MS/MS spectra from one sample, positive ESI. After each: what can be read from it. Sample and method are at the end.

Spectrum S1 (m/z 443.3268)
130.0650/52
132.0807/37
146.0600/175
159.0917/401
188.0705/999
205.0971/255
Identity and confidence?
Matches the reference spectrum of C16:0 N-Acyl Tryptophan. Formula C27H42N2O3, ion [M+H]+, structure CCCCCCCCCCCCCCCC(=O)NC(Cc1c[nH]c2ccccc12)C(=O)O. Chain, branch and double-bond positions are not determined. (Organic acids and derivatives / Carboxylic acids and derivatives). Retention 7.9 min.
Fragment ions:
- 130.0650 = C9H8N+
- 132.0807 = C9H10N+
- 146.0600 = C9H8NO+
- 159.0917 = C10H11N2+
- 188.0705 = C11H10NO2+
- 205.0971 = C11H13N2O2+

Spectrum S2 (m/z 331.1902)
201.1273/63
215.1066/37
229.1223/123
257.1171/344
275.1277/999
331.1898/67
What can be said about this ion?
The ion is C20H27O4+. Retention 7.9 min.
Fragment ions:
- 201.1273 = C14H17O+
- 229.1223 = C15H17O2+
- 257.1171 = C16H17O3+
- 275.1277 = C16H19O4+
- 331.1898 = C20H27O4+ precursor

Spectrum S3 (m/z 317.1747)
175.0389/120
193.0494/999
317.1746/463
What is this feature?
The ion is C19H25O4+. Retention 7.9 min.
Fragment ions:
- 175.0389 = C10H7O3+
- 193.0494 = C10H9O4+
- 317.1746 = C19H25O4+ precursor

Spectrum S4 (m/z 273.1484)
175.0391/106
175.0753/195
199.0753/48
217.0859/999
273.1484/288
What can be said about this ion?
The ion is C17H21O3+. Retention 7.9 min.
Fragment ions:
- 175.0391 = C10H7O3+
- 175.0753 = C11H11O2+
- 199.0753 = C13H11O2+
- 217.0859 = C13H13O3+
- 273.1484 = C17H21O3+ precursor
Ranked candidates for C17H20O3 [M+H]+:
- CCCc1cc(=O)oc2cc3c(cc12)CCC(C)(C)O3 (0.10)
- CC(C)=CCc1cc(C(=O)O)cc2c1OC(C)(C)C=C2 (0.04)
- something else (0.86)

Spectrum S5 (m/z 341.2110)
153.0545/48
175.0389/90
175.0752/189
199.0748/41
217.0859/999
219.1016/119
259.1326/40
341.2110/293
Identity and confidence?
The ion is C22H29O3+. Retention 8.0 min.
Fragment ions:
- 153.0545 = C8H9O3+
- 175.0389 = C10H7O3+
- 175.0752 = C11H11O2+
- 199.0748 = C13H11O2+
- 217.0859 = C13H13O3+
- 219.1016 = C13H15O3+
- 341.2110 = C22H29O3+ precursor

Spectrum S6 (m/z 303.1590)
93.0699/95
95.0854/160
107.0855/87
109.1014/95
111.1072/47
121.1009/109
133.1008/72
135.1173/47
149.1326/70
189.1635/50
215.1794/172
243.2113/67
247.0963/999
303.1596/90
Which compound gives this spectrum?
The ion is C18H23O4+. Retention 8.0 min.
Fragment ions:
- 93.0699 = C7H9+
- 95.0854 = C7H11+
- 107.0855 = C8H11+
- 109.1014 = C8H13+
- 121.1009 = C9H13+
- 133.1008 = C10H13+
- 135.1173 = C10H15+
- 149.1326 = C11H17+
- 189.1635 = C14H21+
- 215.1794 = C16H23+
- 247.0963 = C14H15O4+
- 303.1596 = C18H23O4+ precursor

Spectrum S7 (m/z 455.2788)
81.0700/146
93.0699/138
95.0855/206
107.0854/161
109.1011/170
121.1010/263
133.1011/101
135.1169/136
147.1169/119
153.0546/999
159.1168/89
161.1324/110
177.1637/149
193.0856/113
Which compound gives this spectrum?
The ion is C28H39O5+. Retention 8.0 min.
Fragment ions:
- 81.0700 = C6H9+
- 93.0699 = C7H9+
- 95.0855 = C7H11+
- 107.0854 = C8H11+
- 109.1011 = C8H13+
- 121.1010 = C9H13+
- 133.1011 = C10H13+
- 135.1169 = C10H15+
- 147.1169 = C11H15+
- 153.0546 = C8H9O3+
- 159.1168 = C12H15+
- 161.1324 = C12H17+
- 177.1637 = C13H21+
- 193.0856 = C11H13O3+

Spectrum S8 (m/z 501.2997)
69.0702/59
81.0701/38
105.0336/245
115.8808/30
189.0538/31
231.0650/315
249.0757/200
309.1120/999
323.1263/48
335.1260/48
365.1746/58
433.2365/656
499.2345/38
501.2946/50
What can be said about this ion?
The ion is C33H41O4+. Retention 8.0 min.
Fragment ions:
- 69.0702 = C5H9+
- 105.0336 = C7H5O+
- 231.0650 = C13H11O4+
- 309.1120 = C19H17O4+
- 365.1746 = C23H25O4+
- 433.2365 = C28H33O4+
- 501.2946 = C33H41O4+ precursor

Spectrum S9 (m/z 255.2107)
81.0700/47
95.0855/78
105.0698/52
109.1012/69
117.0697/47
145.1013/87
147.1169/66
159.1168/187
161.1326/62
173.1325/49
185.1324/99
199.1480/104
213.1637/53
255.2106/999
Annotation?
The ion is C19H27+. Retention 8.1 min.
Fragment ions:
- 81.0700 = C6H9+
- 95.0855 = C7H11+
- 105.0698 = C8H9+
- 109.1012 = C8H13+
- 117.0697 = C9H9+
- 145.1013 = C11H13+
- 147.1169 = C11H15+
- 159.1168 = C12H15+
- 161.1326 = C12H17+
- 173.1325 = C13H17+
- 185.1324 = C14H17+
- 199.1480 = C15H19+
- 213.1637 = C16H21+
- 255.2106 = C19H27+ precursor

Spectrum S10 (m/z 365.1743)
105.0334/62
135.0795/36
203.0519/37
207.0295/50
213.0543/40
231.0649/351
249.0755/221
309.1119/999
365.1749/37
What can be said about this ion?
C23H25O4+; most likely C23H24O4 as [M+H]+. No structure assigned. Likely class: Benzene and substituted derivatives. Retention 8.1 min.
Fragment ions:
- 105.0334 = C7H5O+
- 231.0649 = C13H11O4+
- 309.1119 = C19H17O4+
- 365.1749 = C23H25O4+ precursor
Ranked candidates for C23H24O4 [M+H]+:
- CC(C)=CCc1c(O)c(C(=O)c2ccccc2)c(O)c2c1OC(C)(C)C=C2 (0.05)
- CC(C)=CCc1c(O)c2c(c(C(=O)c3ccccc3)c1O)OC(C)(C)C=C2 (0.05)
- something else (0.90)

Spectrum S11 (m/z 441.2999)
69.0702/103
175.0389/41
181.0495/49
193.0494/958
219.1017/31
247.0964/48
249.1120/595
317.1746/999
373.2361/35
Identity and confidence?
The ion is C28H41O4+. Retention 8.3 min.
Fragment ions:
- 69.0702 = C5H9+
- 175.0389 = C10H7O3+
- 181.0495 = C9H9O4+
- 193.0494 = C10H9O4+
- 247.0964 = C14H15O4+
- 249.1120 = C14H17O4+
- 317.1746 = C19H25O4+

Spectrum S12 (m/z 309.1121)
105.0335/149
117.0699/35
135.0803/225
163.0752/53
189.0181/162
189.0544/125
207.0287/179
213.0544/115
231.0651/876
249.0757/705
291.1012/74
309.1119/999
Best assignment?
C19H17O4+; most likely C19H16O4 as [M+H]+. No structure assigned. Retention 8.3 min.
Fragment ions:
- 105.0335 = C7H5O+
- 135.0803 = C9H11O+
- 163.0752 = C10H11O2+
- 189.0544 = C11H9O3+
- 213.0544 = C13H9O3+
- 231.0651 = C13H11O4+
- 291.1012 = C19H15O3+
- 309.1119 = C19H17O4+ precursor

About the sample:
Source given for the study: environmental samples
MS platform: Q Exactive
Study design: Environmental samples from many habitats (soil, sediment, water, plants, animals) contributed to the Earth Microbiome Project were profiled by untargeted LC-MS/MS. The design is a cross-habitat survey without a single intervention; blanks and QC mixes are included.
Sample: method: C18 reversed-phase, positive mode, Q Exactive DDA
Data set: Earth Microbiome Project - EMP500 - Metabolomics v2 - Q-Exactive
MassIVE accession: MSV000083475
